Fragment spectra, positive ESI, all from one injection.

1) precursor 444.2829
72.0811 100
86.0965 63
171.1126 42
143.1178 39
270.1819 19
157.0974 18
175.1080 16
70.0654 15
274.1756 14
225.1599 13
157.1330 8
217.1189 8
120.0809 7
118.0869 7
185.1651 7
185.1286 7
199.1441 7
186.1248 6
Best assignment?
C20H38N5O6+; most likely C20H37N5O6 as [M+H]+. No structure assigned. (p = 0.98). It comes off at 155 s.
Peak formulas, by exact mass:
  70.0654: C4H8N+
  72.0811: C4H10N+
  86.0965: C5H12N+
  118.0869: C5H12NO2+
  120.0809: C8H10N+
  143.1178: C7H15N2O+
  157.0974: C7H13N2O2+
  157.1330: C8H17N2O+
  171.1126: C8H15N2O2+
  175.1080: C7H15N2O3+
  185.1286: C9H17N2O2+
  185.1651: C10H21N2O+
  199.1441: C10H19N2O2+
  217.1189: C9H17N2O4+
  225.1599: C12H21N2O2+
  270.1819: C13H24N3O3+
  274.1756: C12H24N3O4+

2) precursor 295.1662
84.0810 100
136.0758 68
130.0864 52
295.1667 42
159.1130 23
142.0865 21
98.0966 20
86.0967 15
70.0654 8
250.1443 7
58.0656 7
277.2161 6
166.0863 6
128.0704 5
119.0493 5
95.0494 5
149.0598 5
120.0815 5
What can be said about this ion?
C15H23N2O4+; most likely C15H22N2O4 as [M+H]+. No structure assigned. Class: Carboxylic acids and derivatives. (p = 0.92). It comes off at 169 s.
Ranked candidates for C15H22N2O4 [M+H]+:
  NC(CCCCNCC(C(=O)O)c1ccccc1)C(=O)O (in silico): 11%
  other: 89%
Peak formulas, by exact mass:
  58.0656: C3H8N+
  70.0654: C4H8N+
  84.0810: C5H10N+
  86.0967: C5H12N+
  95.0494: C6H7O+
  98.0966: C6H12N+
  119.0493: C8H7O+
  120.0815: C8H10N+
  128.0704: C6H10NO2+
  130.0864: C6H12NO2+
  136.0758: C8H10NO+
  142.0865: C7H12NO2+
  149.0598: C9H9O2+
  159.1130: C7H15N2O2+
  166.0863: C9H12NO2+
  250.1443: C14H20NO3+ (CH3NO lost)
  295.1667: C15H23N2O4+ (precursor)

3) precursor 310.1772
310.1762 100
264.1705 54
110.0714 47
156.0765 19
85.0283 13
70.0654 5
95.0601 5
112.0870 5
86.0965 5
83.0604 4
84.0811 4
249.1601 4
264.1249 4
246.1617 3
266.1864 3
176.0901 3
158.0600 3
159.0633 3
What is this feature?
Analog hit: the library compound | CCCCCCCCC(=O)NC(Cc1c[nH]cn1)C(=O)O | [M+H]+ | delta +13.9793 | +O -H2. So [M+H]+ of C15H23N3O4. Reads as CH2 oxidized to a carbonyl. The scaffold is a hypothesis. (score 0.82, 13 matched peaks). It comes off at 166 s.
Peak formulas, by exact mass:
  70.0654: C4H8N+
  83.0604: C4H7N2+
  84.0811: C5H10N+
  85.0283: C4H5O2+
  86.0965: C5H12N+
  95.0601: C5H7N2+
  110.0714: C5H8N3+
  112.0870: C5H10N3+
  156.0765: C6H10N3O2+
  249.1601: C14H21N2O2+ (CH3NO2 lost)
  264.1705: C14H22N3O2+ (CH2O2 lost)
  266.1864: C14H24N3O2+ (CO2 lost)
  310.1762: C15H24N3O4+ (precursor)

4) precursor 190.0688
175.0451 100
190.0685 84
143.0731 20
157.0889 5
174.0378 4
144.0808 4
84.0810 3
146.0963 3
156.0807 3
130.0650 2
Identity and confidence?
Ion formula C11H12NS+; adduct and structure open. (p = 0.98). It comes off at 171 s.
Peak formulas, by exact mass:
  143.0731: C10H9N+•
  144.0808: C10H10N+ (CH2S lost)
  174.0378: C10H8NS+ (CH4 lost)
  175.0451: C10H9NS+•
  190.0685: C11H12NS+ (precursor)

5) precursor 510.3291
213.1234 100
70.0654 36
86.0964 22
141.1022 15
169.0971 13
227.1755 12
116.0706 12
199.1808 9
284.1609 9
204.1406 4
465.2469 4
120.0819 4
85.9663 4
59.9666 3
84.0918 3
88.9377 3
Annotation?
C25H44N5O6+; most likely C25H43N5O6 as [M+H]+. No structure assigned. Class: Polypeptides. (p = 0.99). It comes off at 163 s.
Peak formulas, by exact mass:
  70.0654: C4H8N+
  86.0964: C5H12N+
  116.0706: C5H10NO2+
  141.1022: C7H13N2O+
  169.0971: C8H13N2O2+
  199.1808: C11H23N2O+
  213.1234: C10H17N2O3+
  227.1755: C12H23N2O2+
  284.1609: C13H22N3O4+

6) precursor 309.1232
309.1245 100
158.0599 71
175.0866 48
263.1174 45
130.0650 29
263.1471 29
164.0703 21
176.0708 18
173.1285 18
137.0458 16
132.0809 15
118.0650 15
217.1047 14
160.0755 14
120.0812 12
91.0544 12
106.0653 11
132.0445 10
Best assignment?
C18H17N2O3+; most likely C18H16N2O3 as [M+H]+. No structure assigned. (p = 0.82). It comes off at 166 s.
Peak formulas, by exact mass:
  91.0544: C7H7+
  106.0653: C7H8N+
  118.0650: C8H8N+
  120.0812: C8H10N+
  130.0650: C9H8N+
  132.0445: C8H6NO+
  132.0809: C9H10N+
  158.0599: C10H8NO+
  160.0755: C10H10NO+
  164.0703: C9H10NO2+
  175.0866: C10H11N2O+
  176.0708: C10H10NO2+
  263.1174: C17H15N2O+ (CH2O2 lost)
  309.1245: C18H17N2O3+ (precursor)

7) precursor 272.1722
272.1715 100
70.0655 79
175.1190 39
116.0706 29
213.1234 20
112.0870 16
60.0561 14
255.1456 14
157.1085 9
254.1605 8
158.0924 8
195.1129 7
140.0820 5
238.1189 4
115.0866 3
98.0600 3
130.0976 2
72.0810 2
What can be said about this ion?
C11H22N5O3+; most likely C11H21N5O3 as [M+H]+. No structure assigned. Class: Carboxylic acids and derivatives. (p = 0.97). It comes off at 153 s.
Ranked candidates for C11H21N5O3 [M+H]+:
  NC(N)=NCCCC(N)C(=O)N1CCCC1C(=O)O: 30%
  Prolylarginine, N=C(N)NCCCC(NC(=O)C1CCCN1)C(=O)O: 7%
  other: 63%
Peak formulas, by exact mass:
  70.0655: C4H8N+
  112.0870: C5H10N3+
  116.0706: C5H10NO2+
  140.0820: C6H10N3O+
  157.1085: C6H13N4O+
  158.0924: C6H12N3O2+
  175.1190: C6H15N4O2+ (C5H7NO lost)
  195.1129: C10H15N2O2+ (CH7N3O lost)
  213.1234: C10H17N2O3+ (CH5N3 lost)
  254.1605: C11H20N5O2+ (H2O lost)
  255.1456: C11H19N4O3+ (NH3 lost)
  272.1715: C11H22N5O3+ (precursor)

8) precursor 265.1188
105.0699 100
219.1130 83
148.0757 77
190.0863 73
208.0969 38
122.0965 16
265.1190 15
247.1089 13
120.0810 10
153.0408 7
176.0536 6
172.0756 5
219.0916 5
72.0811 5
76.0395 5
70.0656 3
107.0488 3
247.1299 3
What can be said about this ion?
C13H17N2O4+; most likely C13H16N2O4 as [M+H]+. No structure assigned. (p = 0.98). It comes off at 170 s.
Ranked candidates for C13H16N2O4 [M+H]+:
  O=C(O)CNC(=O)CC(=O)NCCc1ccccc1 (in silico): 22%
  other: 78%
Peak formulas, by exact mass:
  72.0811: C4H10N+
  76.0395: C2H6NO2+
  105.0699: C8H9+
  120.0810: C8H10N+
  122.0965: C8H12N+
  148.0757: C9H10NO+
  172.0756: C11H10NO+ (C2H7NO3 lost)
  190.0863: C11H12NO2+ (C2H5NO2 lost)
  208.0969: C11H14NO3+ (C2H3NO lost)
  219.1130: C12H15N2O2+ (CH2O2 lost)
  265.1190: C13H17N2O4+ (precursor)

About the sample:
Source given for the study: environmental samples
Acquired on: Q Exactive
Preparation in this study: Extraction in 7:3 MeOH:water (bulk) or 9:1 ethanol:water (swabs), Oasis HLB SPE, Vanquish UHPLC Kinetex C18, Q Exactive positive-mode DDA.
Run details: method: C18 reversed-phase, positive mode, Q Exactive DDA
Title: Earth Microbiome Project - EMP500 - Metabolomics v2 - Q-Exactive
